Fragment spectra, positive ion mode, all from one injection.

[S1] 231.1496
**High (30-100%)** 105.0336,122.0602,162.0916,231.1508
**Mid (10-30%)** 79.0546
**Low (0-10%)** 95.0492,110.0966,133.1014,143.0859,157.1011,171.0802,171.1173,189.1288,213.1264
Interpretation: Likely formula C14H18N2O ([M+H]+, ion C14H19N2O+). Likely class: Benzene and substituted derivatives. (p = 0.96). It comes off at 7.7 min.
Annotated peaks: 79.0546 = C6H7+ loss of C8H12N2O | 105.0336 = C7H5O+ loss of C7H14N2 | 122.0602 = C7H8NO+ loss of C7H11N | 162.0916 = C10H12NO+ loss of C4H7N | 171.1173 = C13H15+ loss of CH4N2O | 231.1508 = C14H19N2O+ (precursor)

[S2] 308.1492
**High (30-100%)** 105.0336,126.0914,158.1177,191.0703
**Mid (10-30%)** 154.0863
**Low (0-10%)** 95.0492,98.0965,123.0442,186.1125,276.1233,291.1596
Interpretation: Composition C16H22NO5+; not identified further. Likely class: Carboxylic acids and derivatives. (p = 0.99). It comes off at 8.5 min.
Annotated peaks: 105.0336 = C7H5O+ | 126.0914 = C7H12NO+ loss of C9H10O4 | 154.0863 = C8H12NO2+ loss of C8H10O3 | 158.1177 = C8H16NO2+ loss of C8H6O3 | 186.1125 = C9H16NO3+ loss of C7H6O2 | 191.0703 = C11H11O3+ loss of C5H11NO2

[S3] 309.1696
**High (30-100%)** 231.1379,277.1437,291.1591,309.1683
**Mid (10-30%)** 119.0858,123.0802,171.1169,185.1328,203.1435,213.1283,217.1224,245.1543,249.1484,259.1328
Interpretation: Composition C17H25O5+; not identified further. (p = 1.00). It comes off at 7.7 min.
Annotated peaks: 119.0858 = C9H11+ loss of C8H14O5 | 171.1169 = C13H15+ loss of C4H10O5 | 185.1328 = C14H17+ loss of C3H8O5 | 203.1435 = C14H19O+ loss of C3H6O4 | 213.1283 = C15H17O+ loss of C2H8O4 | 217.1224 = C14H17O2+ loss of C3H8O3 | 231.1379 = C15H19O2+ loss of C2H6O3 | 245.1543 = C16H21O2+ loss of CH2O2 + H2O | 249.1484 = C15H21O3+ loss of C2H4O2 | 259.1328 = C16H19O3+ loss of CH6O2 | 277.1437 = C16H21O4+ loss of CH4O | 291.1591 = C17H23O4+ loss of H2O | 309.1683 = C17H25O5+ (precursor)

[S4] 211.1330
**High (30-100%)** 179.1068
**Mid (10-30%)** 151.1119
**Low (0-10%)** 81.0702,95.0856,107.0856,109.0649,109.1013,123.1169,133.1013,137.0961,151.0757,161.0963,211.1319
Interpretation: Composition C12H19O3+; not identified further. (p = 1.00). It comes off at 7.8 min.
Annotated peaks: 109.1013 = C8H13+ loss of C4H6O3 | 123.1169 = C9H15+ loss of C3H4O3 | 133.1013 = C10H13+ loss of C2H6O3 | 151.0757 = C9H11O2+ loss of C3H8O | 151.1119 = C10H15O+ loss of C2H4O2 | 161.0963 = C11H13O+ loss of CH6O2 | 179.1068 = C11H15O2+ loss of CH4O | 211.1319 = C12H19O3+ (precursor)

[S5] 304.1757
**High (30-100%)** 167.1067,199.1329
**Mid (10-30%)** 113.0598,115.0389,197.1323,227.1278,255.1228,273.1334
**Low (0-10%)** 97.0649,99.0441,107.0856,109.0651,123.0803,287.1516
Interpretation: Composition C14H26NO6+; not identified further. (p = 1.00). It comes off at 8.7 min.
Annotated peaks: 97.0649 = C6H9O+ | 99.0441 = C5H7O2+ | 107.0856 = C8H11+ loss of C6H15NO6 | 109.0651 = C7H9O+ loss of C7H17NO5 | 113.0598 = C6H9O2+ loss of C8H17NO4 | 115.0389 = C5H7O3+ loss of C9H19NO3 | 167.1067 = C10H15O2+ loss of C4H11NO4 | 199.1329 = C11H19O3+ loss of C3H7NO3 | 227.1278 = C12H19O4+ loss of C2H7NO2 | 255.1228 = C13H19O5+ loss of CH7NO | 273.1334 = C13H21O6+ loss of CH5N

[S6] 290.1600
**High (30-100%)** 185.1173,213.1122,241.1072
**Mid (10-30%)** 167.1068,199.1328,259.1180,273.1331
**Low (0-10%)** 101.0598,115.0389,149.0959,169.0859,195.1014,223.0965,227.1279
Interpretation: Likely formula C13H20O6 ([M+NH4]+, ion C13H24NO6+). (p = 0.98). It comes off at 7.2 min.
Annotated peaks: 101.0598 = C5H9O2+ loss of C8H15NO4 | 115.0389 = C5H7O3+ loss of C8H17NO3 | 149.0959 = C10H13O+ loss of C3H11NO5 | 167.1068 = C10H15O2+ loss of C3H9NO4 | 169.0859 = C9H13O3+ loss of C4H11NO3 | 185.1173 = C10H17O3+ loss of C3H7NO3 | 195.1014 = C11H15O3+ loss of C2H9NO3 | 199.1328 = C11H19O3+ loss of C2H5NO3 | 213.1122 = C11H17O4+ loss of C2H7NO2 | 223.0965 = C12H15O4+ loss of CH9NO2 | 227.1279 = C12H19O4+ loss of CH5NO2 | 241.1072 = C12H17O5+ loss of CH7NO | 259.1180 = C12H19O6+ loss of CH5N | 273.1331 = C13H21O6+ loss of NH3

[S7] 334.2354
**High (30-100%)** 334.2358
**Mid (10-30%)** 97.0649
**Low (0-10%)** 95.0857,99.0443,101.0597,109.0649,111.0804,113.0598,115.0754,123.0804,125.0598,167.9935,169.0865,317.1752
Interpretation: Composition C18H33NNaO3+; not identified further. This ion alone may not settle the call. (p = 0.97). It comes off at 9.2 min.
Annotated peaks: 95.0857 = C7H11+ | 97.0649 = C6H9O+ | 99.0443 = C5H7O2+ | 101.0597 = C5H9O2+ | 109.0649 = C7H9O+ | 111.0804 = C7H11O+ | 113.0598 = C6H9O2+ | 115.0754 = C6H11O2+ | 125.0598 = C7H9O2+ | 169.0865 = C9H13O3+ loss of C9H20NNa | 334.2358 = C18H33NNaO3+ (precursor)

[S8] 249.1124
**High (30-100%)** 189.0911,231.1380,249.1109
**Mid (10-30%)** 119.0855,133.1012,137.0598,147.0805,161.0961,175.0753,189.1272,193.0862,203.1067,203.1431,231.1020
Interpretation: Composition C14H17O4+; not identified further. (p = 1.00). It comes off at 7.8 min.
Annotated peaks: 119.0855 = C9H11+ loss of C5H6O4 | 133.1012 = C10H13+ loss of C4H4O4 | 137.0598 = C8H9O2+ loss of C6H8O2 | 147.0805 = C10H11O+ loss of C4H6O3 | 161.0961 = C11H13O+ loss of C3H4O3 | 175.0753 = C11H11O2+ loss of C3H6O2 | 189.0911 = C12H13O2+ loss of C2H4O2 | 193.0862 = C11H13O3+ loss of C3H4O | 203.1067 = C13H15O2+ loss of CH2O2 | 231.1020 = C14H15O3+ loss of H2O | 249.1109 = C14H17O4+ (precursor)

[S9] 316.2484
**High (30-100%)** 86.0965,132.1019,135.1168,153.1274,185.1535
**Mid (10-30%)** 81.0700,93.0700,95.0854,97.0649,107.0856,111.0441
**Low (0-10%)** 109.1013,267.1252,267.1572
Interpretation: Ion formula probably C17H34NO4+. (p = 0.52). It comes off at 8.3 min.
Annotated peaks: 81.0700 = C6H9+ | 86.0965 = C5H12N+ | 93.0700 = C7H9+ | 95.0854 = C7H11+ | 97.0649 = C6H9O+ | 107.0856 = C8H11+ | 109.1013 = C8H13+ | 111.0441 = C6H7O2+ | 132.1019 = C6H14NO2+ loss of C11H20O2 | 135.1168 = C10H15+ loss of C7H19NO4 | 153.1274 = C10H17O+ loss of C7H17NO3 | 185.1535 = C11H21O2+ loss of C6H13NO2

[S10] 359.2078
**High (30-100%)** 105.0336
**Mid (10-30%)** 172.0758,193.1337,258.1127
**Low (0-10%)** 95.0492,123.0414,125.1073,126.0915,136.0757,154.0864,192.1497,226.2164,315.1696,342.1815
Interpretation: Ion formula probably C19H27N4O3+. (p = 0.65). It comes off at 9.1 min.
Annotated peaks: 105.0336 = C7H5O+ | 126.0915 = C7H12NO+ | 136.0757 = C8H10NO+ | 172.0758 = C11H10NO+ loss of C8H17N3O2 | 193.1337 = C11H17N2O+ loss of C8H10N2O2 | 258.1127 = C15H16NO3+ loss of C4H11N3 | 315.1696 = C18H23N2O3+ loss of CH4N2 | 342.1815 = C19H24N3O3+ loss of NH3

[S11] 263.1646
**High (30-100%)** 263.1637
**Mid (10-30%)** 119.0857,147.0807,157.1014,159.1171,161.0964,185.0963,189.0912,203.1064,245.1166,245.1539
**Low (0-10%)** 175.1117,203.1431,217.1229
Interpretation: Composition C16H23O3+; not identified further. (p = 1.00). It comes off at 7.6 min.
Annotated peaks: 119.0857 = C9H11+ loss of C7H12O3 | 147.0807 = C10H11O+ loss of C6H12O2 | 157.1014 = C12H13+ loss of C4H10O3 | 159.1171 = C12H15+ loss of C4H8O3 | 161.0964 = C11H13O+ loss of C5H10O2 | 175.1117 = C12H15O+ loss of C4H8O2 | 185.0963 = C13H13O+ loss of C3H10O2 | 189.0912 = C12H13O2+ loss of C4H10O | 203.1064 = C13H15O2+ loss of C3H8O | 203.1431 = C14H19O+ loss of C2H4O2 | 217.1229 = C14H17O2+ loss of C2H6O | 245.1539 = C16H21O2+ loss of H2O | 263.1637 = C16H23O3+ (precursor)

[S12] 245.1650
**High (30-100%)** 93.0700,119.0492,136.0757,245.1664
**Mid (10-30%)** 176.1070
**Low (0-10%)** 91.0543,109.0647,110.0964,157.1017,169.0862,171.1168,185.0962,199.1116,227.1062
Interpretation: Composition C15H21N2O+; not identified further. (p = 0.91). It comes off at 8.0 min.
Annotated peaks: 91.0543 = C7H7+ loss of C8H14N2O | 93.0700 = C7H9+ loss of C8H12N2O | 109.0647 = C7H9O+ loss of C8H12N2 | 119.0492 = C8H7O+ loss of C7H14N2 | 136.0757 = C8H10NO+ loss of C7H11N | 157.1017 = C12H13+ loss of C3H8N2O | 176.1070 = C11H14NO+ loss of C4H7N | 185.0962 = C13H13O+ loss of C2H8N2 | 245.1664 = C15H21N2O+ (precursor)

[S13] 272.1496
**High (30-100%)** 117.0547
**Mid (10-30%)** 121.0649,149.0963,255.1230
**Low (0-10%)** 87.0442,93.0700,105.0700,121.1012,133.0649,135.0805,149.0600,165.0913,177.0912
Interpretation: Likely formula C13H18O5 ([M+NH4]+, ion C13H22NO5+). (p = 0.98). It comes off at 7.7 min.
Annotated peaks: 105.0700 = C8H9+ loss of C5H13NO5 | 117.0547 = C5H9O3+ loss of C8H13NO2 | 121.0649 = C8H9O+ loss of C5H13NO4 | 133.0649 = C9H9O+ loss of C4H13NO4 | 135.0805 = C9H11O+ loss of C4H11NO4 | 149.0963 = C10H13O+ loss of C3H9NO4 | 177.0912 = C11H13O2+ loss of C2H9NO3 | 255.1230 = C13H19O5+ loss of NH3

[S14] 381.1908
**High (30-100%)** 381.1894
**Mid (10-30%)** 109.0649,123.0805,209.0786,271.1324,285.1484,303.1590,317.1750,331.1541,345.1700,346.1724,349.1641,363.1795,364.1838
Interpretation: Likely formula C20H28O7 ([M+H]+, ion C20H29O7+). (p = 0.87). It comes off at 7.3 min.
Annotated peaks: 109.0649 = C7H9O+ | 271.1324 = C17H19O3+ loss of C3H10O4 | 285.1484 = C18H21O3+ loss of C2H8O4 | 303.1590 = C18H23O4+ loss of C2H6O3 | 317.1750 = C19H25O4+ loss of CH2O2 + H2O | 331.1541 = C19H23O5+ loss of CH6O2 | 345.1700 = C20H25O5+ loss of 2 H2O | 349.1641 = C19H25O6+ loss of CH4O | 363.1795 = C20H27O6+ loss of H2O | 381.1894 = C20H29O7+ (precursor)

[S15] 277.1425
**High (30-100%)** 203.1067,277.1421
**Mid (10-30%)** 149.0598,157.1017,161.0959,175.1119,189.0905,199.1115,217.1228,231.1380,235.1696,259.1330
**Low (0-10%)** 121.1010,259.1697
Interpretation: Composition C16H21O4+; not identified further. (p = 1.00). It comes off at 9.1 min.
Annotated peaks: 121.1010 = C9H13+ loss of C7H8O4 | 149.0598 = C9H9O2+ loss of C7H12O2 | 157.1017 = C12H13+ loss of C4H8O4 | 161.0959 = C11H13O+ loss of C5H8O3 | 175.1119 = C12H15O+ loss of C4H6O3 | 189.0905 = C12H13O2+ loss of C4H8O2 | 199.1115 = C14H15O+ loss of C2H6O3 | 203.1067 = C13H15O2+ loss of C3H6O2 | 217.1228 = C14H17O2+ loss of C2H4O2 | 231.1380 = C15H19O2+ loss of CH2O2 | 259.1330 = C16H19O3+ loss of H2O | 277.1421 = C16H21O4+ (precursor)

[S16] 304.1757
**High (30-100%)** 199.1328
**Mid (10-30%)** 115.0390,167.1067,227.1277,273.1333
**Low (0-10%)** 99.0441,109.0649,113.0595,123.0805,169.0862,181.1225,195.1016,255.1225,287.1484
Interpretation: Likely formula C14H22O6 ([M+NH4]+, ion C14H26NO6+). (p = 1.00). It comes off at 9.1 min.
Annotated peaks: 99.0441 = C5H7O2+ | 109.0649 = C7H9O+ loss of C7H17NO5 | 113.0595 = C6H9O2+ loss of C8H17NO4 | 115.0390 = C5H7O3+ loss of C9H19NO3 | 167.1067 = C10H15O2+ loss of C4H11NO4 | 181.1225 = C11H17O2+ loss of C3H9NO4 | 195.1016 = C11H15O3+ loss of C3H11NO3 | 199.1328 = C11H19O3+ loss of C3H7NO3 | 227.1277 = C12H19O4+ loss of C2H7NO2 | 255.1225 = C13H19O5+ loss of CH7NO | 273.1333 = C13H21O6+ loss of CH5N | 287.1484 = C14H23O6+ loss of NH3

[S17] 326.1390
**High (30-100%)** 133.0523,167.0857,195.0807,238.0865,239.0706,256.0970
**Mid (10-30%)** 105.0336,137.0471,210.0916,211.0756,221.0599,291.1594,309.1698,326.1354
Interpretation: Ion formula probably C19H20NO4+. (p = 0.82). It comes off at 7.6 min.
Annotated peaks: 105.0336 = C7H5O+ | 133.0523 = C8H7NO+• | 137.0471 = C7H7NO2+• | 167.0857 = C13H11+ loss of C6H9NO4 | 195.0807 = C14H11O+ loss of C5H9NO3 | 210.0916 = C14H12NO+ loss of C5H8O3 | 211.0756 = C14H11O2+ loss of C5H9NO2 | 221.0599 = C15H9O2+ loss of C4H11NO2 | 238.0865 = C15H12NO2+ loss of C4H8O2 | 239.0706 = C15H11O3+ loss of C4H9NO | 256.0970 = C15H14NO3+ loss of C4H6O | 326.1354 = C19H20NO4+ (precursor)

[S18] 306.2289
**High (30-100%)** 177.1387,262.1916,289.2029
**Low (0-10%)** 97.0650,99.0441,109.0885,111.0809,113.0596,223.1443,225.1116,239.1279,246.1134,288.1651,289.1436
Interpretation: Ion formula probably C16H28N5O+. (p = 0.62). It comes off at 7.3 min.
Annotated peaks: 177.1387 = C11H17N2+ loss of C5H11N3O | 262.1916 = C15H24N3O+ loss of CH4N2 | 289.2029 = C16H25N4O+ loss of NH3

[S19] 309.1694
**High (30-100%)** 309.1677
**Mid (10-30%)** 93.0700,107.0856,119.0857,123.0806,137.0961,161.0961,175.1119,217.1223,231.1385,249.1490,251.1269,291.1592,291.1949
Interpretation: Composition C17H25O5+; not identified further. (p = 1.00). It comes off at 8.6 min.
Annotated peaks: 93.0700 = C7H9+ | 107.0856 = C8H11+ | 119.0857 = C9H11+ loss of C8H14O5 | 137.0961 = C9H13O+ loss of C8H12O4 | 161.0961 = C11H13O+ loss of C6H12O4 | 175.1119 = C12H15O+ loss of C5H10O4 | 217.1223 = C14H17O2+ loss of C3H8O3 | 231.1385 = C15H19O2+ loss of C2H6O3 | 249.1490 = C15H21O3+ loss of C2H4O2 | 291.1592 = C17H23O4+ loss of H2O | 309.1677 = C17H25O5+ (precursor)

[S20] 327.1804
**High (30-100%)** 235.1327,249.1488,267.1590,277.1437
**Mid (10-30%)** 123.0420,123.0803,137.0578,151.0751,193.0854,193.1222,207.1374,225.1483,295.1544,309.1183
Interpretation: Likely formula C17H26O6 ([M+H]+, ion C17H27O6+). (p = 0.83). It comes off at 8.0 min.
Annotated peaks: 151.0751 = C9H11O2+ loss of C8H16O4 | 193.0854 = C11H13O3+ loss of C6H14O3 | 193.1222 = C12H17O2+ loss of C5H10O4 | 207.1374 = C13H19O2+ loss of C4H8O4 | 225.1483 = C13H21O3+ loss of C4H6O3 | 235.1327 = C14H19O3+ loss of C3H8O3 | 249.1488 = C15H21O3+ loss of C2H6O3 | 267.1590 = C15H23O4+ loss of C2H4O2 | 277.1437 = C16H21O4+ loss of CH6O2 | 295.1544 = C16H23O5+ loss of CH4O

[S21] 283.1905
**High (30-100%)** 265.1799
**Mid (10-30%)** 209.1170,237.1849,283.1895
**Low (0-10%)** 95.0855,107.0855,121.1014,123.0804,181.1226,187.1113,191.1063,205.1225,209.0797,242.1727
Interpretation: Likely formula C16H26O4 ([M+H]+, ion C16H27O4+). (p = 0.91). It comes off at 8.6 min.
Annotated peaks: 95.0855 = C7H11+ loss of C9H16O4 | 107.0855 = C8H11+ loss of C8H16O4 | 121.1014 = C9H13+ loss of C7H14O4 | 181.1226 = C11H17O2+ loss of C5H10O2 | 187.1113 = C13H15O+ loss of C3H12O3 | 205.1225 = C13H17O2+ loss of C3H10O2 | 209.1170 = C12H17O3+ loss of C4H10O | 237.1849 = C15H25O2+ loss of CH2O2 | 265.1799 = C16H25O3+ loss of H2O | 283.1895 = C16H27O4+ (precursor)

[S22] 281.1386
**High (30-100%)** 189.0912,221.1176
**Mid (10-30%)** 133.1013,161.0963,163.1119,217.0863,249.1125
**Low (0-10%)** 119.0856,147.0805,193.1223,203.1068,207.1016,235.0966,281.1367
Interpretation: Composition C15H21O5+; not identified further. (p = 1.00). It comes off at 7.8 min.
Annotated peaks: 133.1013 = C10H13+ loss of C5H8O5 | 161.0963 = C11H13O+ loss of C4H8O4 | 163.1119 = C11H15O+ loss of C4H6O4 | 189.0912 = C12H13O2+ loss of C3H8O3 | 193.1223 = C12H17O2+ loss of C3H4O3 | 203.1068 = C13H15O2+ loss of C2H6O3 | 217.0863 = C13H13O3+ loss of C2H8O2 | 221.1176 = C13H17O3+ loss of C2H4O2 | 235.0966 = C13H15O4+ loss of C2H6O | 249.1125 = C14H17O4+ loss of CH4O | 281.1367 = C15H21O5+ (precursor)

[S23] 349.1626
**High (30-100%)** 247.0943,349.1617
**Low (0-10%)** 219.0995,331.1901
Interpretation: Likely formula C17H26O6 ([M+Na]+, ion C17H26NaO6+). (p = 0.93). It comes off at 8.1 min.
Annotated peaks: 247.0943 = C12H16NaO4+ loss of C5H10O2 | 349.1617 = C17H26NaO6+ (precursor)

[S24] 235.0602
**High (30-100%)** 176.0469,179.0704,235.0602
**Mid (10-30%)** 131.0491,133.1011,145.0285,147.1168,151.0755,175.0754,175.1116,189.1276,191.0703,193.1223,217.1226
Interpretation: Composition C12H11O5+; not identified further. (p = 1.00). It comes off at 7.3 min.
Annotated peaks: 131.0491 = C9H7O+ loss of C3H4O4 | 145.0285 = C9H5O2+ loss of C3H6O3 | 151.0755 = C9H11O2+ loss of C3O3 | 176.0469 = C10H8O3+• | 179.0704 = C10H11O3+ loss of C2O2 | 191.0703 = C11H11O3+ loss of CO2 | 235.0602 = C12H11O5+ (precursor)

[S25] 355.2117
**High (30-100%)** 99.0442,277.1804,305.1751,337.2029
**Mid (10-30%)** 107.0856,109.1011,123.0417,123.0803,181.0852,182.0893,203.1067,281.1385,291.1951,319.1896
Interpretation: Composition C19H31O6+; not identified further. (p = 0.96). It comes off at 9.4 min.
Annotated peaks: 99.0442 = C5H7O2+ | 107.0856 = C8H11+ | 109.1011 = C8H13+ | 181.0852 = C10H13O3+ loss of C9H18O3 | 277.1804 = C17H25O3+ loss of C2H6O3 | 281.1385 = C15H21O5+ loss of C4H10O | 291.1951 = C18H27O3+ loss of CH2O2 + H2O | 305.1751 = C18H25O4+ loss of CH6O2 | 319.1896 = C19H27O4+ loss of 2 H2O

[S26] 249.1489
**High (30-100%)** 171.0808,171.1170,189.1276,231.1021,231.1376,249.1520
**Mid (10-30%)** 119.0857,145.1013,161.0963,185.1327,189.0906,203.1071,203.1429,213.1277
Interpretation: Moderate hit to parthenolide, C=C1C(=O)OC2C1CCC(C)=CCCC1(C)OC21; C15H20O3 as [M+H]+. The formula is firmer than the structure. The spectrum does not separate it from Damsin (C=C1C(=O)OC2C1CCC(C)C1CCC(=O)C12C). (Lipids and lipid-like molecules > Prenol lipids). It comes off at 7.4 min.
Annotated peaks: 119.0857 = C9H11+ loss of C6H10O3 | 145.1013 = C11H13+ loss of C4H8O3 | 161.0963 = C11H13O+ loss of C4H8O2 | 171.0808 = C12H11O+ loss of C3H10O2 | 171.1170 = C13H15+ loss of C2H6O3 | 185.1327 = C14H17+ loss of CH2O2 + H2O | 189.0906 = C12H13O2+ loss of C3H8O | 189.1276 = C13H17O+ loss of C2H4O2 | 203.1071 = C13H15O2+ loss of C2H6O | 203.1429 = C14H19O+ loss of CH2O2 | 213.1277 = C15H17O+ loss of 2 H2O | 231.1376 = C15H19O2+ loss of H2O

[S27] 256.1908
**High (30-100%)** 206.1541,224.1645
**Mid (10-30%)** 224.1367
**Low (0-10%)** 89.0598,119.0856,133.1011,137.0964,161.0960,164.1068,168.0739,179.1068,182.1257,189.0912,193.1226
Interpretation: Composition C14H26NO3+; not identified further. (p = 1.00). It comes off at 8.0 min.
Annotated peaks: 179.1068 = C11H15O2+ loss of C3H11NO | 206.1541 = C13H20NO+ loss of CH6O2 | 224.1645 = C13H22NO2+ loss of CH4O

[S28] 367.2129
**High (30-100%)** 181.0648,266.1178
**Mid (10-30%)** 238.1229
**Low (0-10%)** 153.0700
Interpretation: Ion C21H27N4O2+; neutral C21H26N4O2, RDBE 11; structure open. It comes off at 8.3 min.
Annotated peaks: 181.0648 = C13H9O+ loss of C8H18N4O | 238.1229 = C16H16NO+ loss of C5H11N3O | 266.1178 = C17H16NO2+ loss of C4H11N3

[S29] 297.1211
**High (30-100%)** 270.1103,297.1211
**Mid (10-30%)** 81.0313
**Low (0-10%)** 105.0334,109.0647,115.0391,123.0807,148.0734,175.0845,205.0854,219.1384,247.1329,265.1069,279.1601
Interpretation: Likely formula C15H18N2O3 ([M+Na]+, ion C15H18N2NaO3+). Likely class: Benzene and substituted derivatives. (p = 0.97). It comes off at 8.2 min.
Annotated peaks: 81.0313 = C3H6NaO+ | 148.0734 = C7H11NNaO+ loss of C8H7NO2 | 175.0845 = C8H12N2NaO+ loss of C7H6O2 | 270.1103 = C14H17NNaO3+ loss of HCN | 297.1211 = C15H18N2NaO3+ (precursor)

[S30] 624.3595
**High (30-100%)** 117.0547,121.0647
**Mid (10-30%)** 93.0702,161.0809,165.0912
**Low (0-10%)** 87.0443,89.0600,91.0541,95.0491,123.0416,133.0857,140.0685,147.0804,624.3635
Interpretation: Likely formula C29H50O13 ([M+NH4]+, ion C29H54NO13+). Likely class: Phenol ethers. (p = 0.95). It comes off at 8.1 min.
Ranked candidates for C29H50O13 [M+NH4]+: COC(=O)COCCOCCOCCOCCOCCOCCOCCOCCOCCOCCOc1ccccc1: 0.47 | O=C(O)CCOCCOCCOCCOCCOCCOCCOCCOCCOCCOCCOc1ccccc1: 0.12 | none of these: 0.41
Annotated peaks: 87.0443 = C4H7O2+ | 89.0600 = C4H9O2+ | 91.0541 = C7H7+ | 93.0702 = C7H9+ | 95.0491 = C6H7O+ | 117.0547 = C5H9O3+ | 121.0647 = C8H9O+ | 133.0857 = C6H13O3+ | 147.0804 = C10H11O+ | 161.0809 = C7H13O4+ | 165.0912 = C10H13O2+ | 624.3635 = C29H54NO13+ (precursor)

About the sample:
Source given for the study: environmental samples
Acquired on: Q Exactive
Material: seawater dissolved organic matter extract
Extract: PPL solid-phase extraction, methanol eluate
Setting: dark incubation experiment
Project: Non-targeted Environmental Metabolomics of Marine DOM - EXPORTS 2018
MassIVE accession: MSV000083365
